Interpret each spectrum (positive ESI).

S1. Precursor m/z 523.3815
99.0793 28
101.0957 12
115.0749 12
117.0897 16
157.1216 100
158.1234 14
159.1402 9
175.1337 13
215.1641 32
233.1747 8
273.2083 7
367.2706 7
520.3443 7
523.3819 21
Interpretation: C27H55O9+; most likely C27H54O9 as [M+H]+. No structure assigned. Confidence 0.92. Retention 5.6 min.
Ranked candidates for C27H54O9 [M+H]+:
C=CCOCC(C)OCC(C)OCC(C)OCC(C)OCC(C)OCC(C)OCC(C)OCC(C)O (in silico), p=14%
C=CCOC(C)COC(C)COC(C)COC(C)COC(C)COC(C)COC(C)COC(C)CO (in silico), p=4%
not listed, p=82%

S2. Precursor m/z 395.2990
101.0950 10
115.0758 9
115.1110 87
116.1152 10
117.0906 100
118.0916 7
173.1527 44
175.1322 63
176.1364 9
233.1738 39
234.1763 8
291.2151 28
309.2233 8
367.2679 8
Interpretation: C20H43O7+; most likely C20H42O7 as [M+H]+. No structure assigned. Confidence 0.95. Retention 7.4 min.
Ranked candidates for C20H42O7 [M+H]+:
CCOCC(C)OCC(C)OCC(C)OCC(C)OCC(C)OCC(C)O, p=30%
CCOC(C)COC(C)COC(C)COC(C)COC(C)COC(C)CO, p=30%
not listed, p=40%

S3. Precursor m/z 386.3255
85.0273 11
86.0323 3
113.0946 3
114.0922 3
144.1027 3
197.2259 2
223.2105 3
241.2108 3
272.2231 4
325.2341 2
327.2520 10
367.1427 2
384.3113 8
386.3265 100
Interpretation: Level 3: CAR 15:0 | C22H43NO4 | [M+H]+. Branching and the place of the chain on the backbone are not determined. Retention 5.8 min.

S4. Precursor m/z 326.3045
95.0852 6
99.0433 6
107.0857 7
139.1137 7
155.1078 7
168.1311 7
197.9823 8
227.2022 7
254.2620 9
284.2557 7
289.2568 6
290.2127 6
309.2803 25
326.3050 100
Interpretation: Ion formula C20H40NO2+; adduct and structure open. Confidence 0.94. Retention 7.0 min.

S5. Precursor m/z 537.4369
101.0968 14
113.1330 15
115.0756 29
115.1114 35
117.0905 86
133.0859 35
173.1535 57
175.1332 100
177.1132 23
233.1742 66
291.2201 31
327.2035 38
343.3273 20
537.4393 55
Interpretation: C29H61O8+; most likely C29H60O8 as [M+H]+. No structure assigned. Confidence 0.94. Retention 7.6 min.
Ranked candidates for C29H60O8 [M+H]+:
CCCCCCCCCCCCCCCOCCOCCOCCOCCOCCOCCOCCO, p=26%
CC(C)CCCC(C)CCCC(C)CCOCCOCCOCCOCCOCCOCCOCCO, p=4%
not listed, p=70%

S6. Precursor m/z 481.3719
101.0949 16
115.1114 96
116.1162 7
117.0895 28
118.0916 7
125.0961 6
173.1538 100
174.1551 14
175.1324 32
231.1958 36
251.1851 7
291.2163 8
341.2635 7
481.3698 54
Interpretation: C25H53O8+; most likely C25H52O8 as [M+H]+. No structure assigned. Confidence 0.95. Retention 5.9 min.
Ranked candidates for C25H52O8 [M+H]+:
CCCCOCC(C)OCC(C)OCC(C)OCC(C)OCC(C)OCC(C)OCC(C)O, p=15%
CC(C)COC(C)COC(C)COC(C)COC(C)COC(C)COC(C)COC(C)CO, p=15%
CCCCOC(C)COC(C)COC(C)COC(C)COC(C)COC(C)COC(C)CO, p=6%
CCC(C)OCC(C)OCC(C)OCC(C)OCC(C)OCC(C)OCC(C)OCC(C)O, p=4%
not listed, p=60%

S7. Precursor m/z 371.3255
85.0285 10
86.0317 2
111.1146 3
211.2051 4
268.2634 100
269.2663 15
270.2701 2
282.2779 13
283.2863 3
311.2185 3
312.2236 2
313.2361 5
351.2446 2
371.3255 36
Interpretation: Ion formula C21H43N2O3+; adduct and structure open. Class: Carboxylic acids and derivatives. Confidence 1.00. Retention 5.5 min.

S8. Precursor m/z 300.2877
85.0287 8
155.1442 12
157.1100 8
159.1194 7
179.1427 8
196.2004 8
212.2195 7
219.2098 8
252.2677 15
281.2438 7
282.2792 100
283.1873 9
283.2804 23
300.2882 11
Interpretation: Ion formula C18H38NO2+; adduct and structure open. Confidence 0.99. Retention 5.6 min.

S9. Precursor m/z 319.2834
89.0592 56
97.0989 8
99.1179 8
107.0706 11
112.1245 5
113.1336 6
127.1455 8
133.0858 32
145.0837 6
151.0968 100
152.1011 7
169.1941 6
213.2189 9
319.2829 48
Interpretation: Ion formula C18H39O4+; adduct and structure open. Confidence 0.99. Retention 6.7 min.

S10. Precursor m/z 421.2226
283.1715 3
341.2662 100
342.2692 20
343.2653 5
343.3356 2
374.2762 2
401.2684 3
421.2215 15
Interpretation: C18H38NaO7S+; most likely C18H38O7S as [M+Na]+. No structure assigned. Confidence 0.95. Retention 5.9 min.
Ranked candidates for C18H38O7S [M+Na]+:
2-[2-(2-dodecoxyethoxy)ethoxy]ethyl hydrogen sulfate, CCCCCCCCCCCCOCCOCCOCCOS(=O)(=O)O, p=46%
not listed, p=54%

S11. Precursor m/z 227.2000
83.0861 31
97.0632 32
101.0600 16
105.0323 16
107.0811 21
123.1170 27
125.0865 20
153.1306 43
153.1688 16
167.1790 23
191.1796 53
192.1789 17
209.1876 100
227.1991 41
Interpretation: C14H27O2+; most likely C14H26O2 as [M+H]+. No structure assigned. Class: Lactones. Confidence 0.94. Retention 6.5 min.
Ranked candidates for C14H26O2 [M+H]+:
delta-Tetradecalactone, CCCCCCCCCC1CCCC(=O)O1, p=32%
5-(5-methylnonyl)oxolan-2-one, CCCCC(C)CCCCC1CCC(=O)O1, p=17%
gamma-Tetradecalactone, CCCCCCCCCCC1CCC(=O)O1, p=14%
not listed, p=37%

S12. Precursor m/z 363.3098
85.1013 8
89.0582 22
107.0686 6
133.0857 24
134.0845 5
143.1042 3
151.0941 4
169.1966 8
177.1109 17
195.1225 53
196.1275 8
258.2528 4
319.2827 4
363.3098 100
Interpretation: Ion formula C20H43O5+; adduct and structure open. Class: Organooxygen compounds. Possibly formed in the source. Confidence 1.00. Retention 6.7 min.

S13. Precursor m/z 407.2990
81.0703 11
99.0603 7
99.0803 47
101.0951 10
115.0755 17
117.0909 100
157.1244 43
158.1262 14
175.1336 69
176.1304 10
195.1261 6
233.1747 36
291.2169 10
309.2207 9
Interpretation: Ion formula C21H43O7+; adduct and structure open. Confidence 0.99. Retention 7.0 min.
Ranked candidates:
PPG (7), CC(O)COC(C)COC(C)COC(C)COC(C)COC(C)COC(C)CO as [M+H-H2O]+, p=7%
C=CCOCC(C)OCC(C)OCC(C)OCC(C)OCC(C)OCC(C)O as [M+H]+, p=3%
not listed, p=90%

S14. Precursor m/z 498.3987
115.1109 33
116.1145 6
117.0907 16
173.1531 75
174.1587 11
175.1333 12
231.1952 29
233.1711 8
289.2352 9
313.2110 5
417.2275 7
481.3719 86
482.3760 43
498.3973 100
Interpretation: C25H56NO8+; most likely C25H52O8 as [M+NH4]+. No structure assigned. Class: Organooxygen compounds. Confidence 0.95. Retention 6.0 min.
Ranked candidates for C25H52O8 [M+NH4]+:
CCCCOCC(C)OCC(C)OCC(C)OCC(C)OCC(C)OCC(C)OCC(C)O, p=30%
CC(C)COC(C)COC(C)COC(C)COC(C)COC(C)COC(C)COC(C)CO, p=12%
CCCCCC(O)COC(C)COC(C)COC(C)COC(C)COC(C)COC(C)CO, p=10%
CCCCOC(C)COC(C)COC(C)COC(C)COC(C)COC(C)COC(C)CO, p=9%
CCC(C)OCC(C)OCC(C)OCC(C)OCC(C)OCC(C)OCC(C)OCC(C)O, p=6%
not listed, p=33%

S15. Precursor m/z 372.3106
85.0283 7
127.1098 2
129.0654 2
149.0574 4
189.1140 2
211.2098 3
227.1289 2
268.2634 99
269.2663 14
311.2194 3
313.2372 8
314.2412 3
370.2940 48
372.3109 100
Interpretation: Ion formula C21H42NO4+; adduct and structure open. Class: Fatty Acyls. Confidence 0.98. Retention 5.5 min.

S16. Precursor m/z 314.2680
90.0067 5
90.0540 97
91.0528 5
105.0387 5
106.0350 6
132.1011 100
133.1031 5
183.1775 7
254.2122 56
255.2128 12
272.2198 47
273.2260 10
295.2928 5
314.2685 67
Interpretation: C18H36NO3+; most likely C18H35NO3 as [M+H]+. No structure assigned. Class: Carboxylic acids and derivatives. Confidence 0.97. Retention 6.9 min.
Ranked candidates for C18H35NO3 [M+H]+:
propan-2-yl 2-[dodecanoyl(methyl)amino]acetate, CCCCCCCCCCCC(=O)N(C)CC(=O)OC(C)C, p=30%
propyl 2-[dodecanoyl(methyl)amino]acetate, CCCCCCCCCCCC(=O)N(C)CC(=O)OCCC, p=5%
carboxymethyl-dodecanoyl-methyl-propan-2-ylazanium, CCCCCCCCCCCC(=O)[N+](C)(CC(=O)[O-])C(C)C, p=3%
not listed, p=62%

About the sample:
Source: Homo sapiens
Mass spectrometer: maXis
Clinical group: healthy
Method: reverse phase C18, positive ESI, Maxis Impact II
Material: skin swab, armpit
Time: Week 12
Data set: Lululemon clothes study
Repository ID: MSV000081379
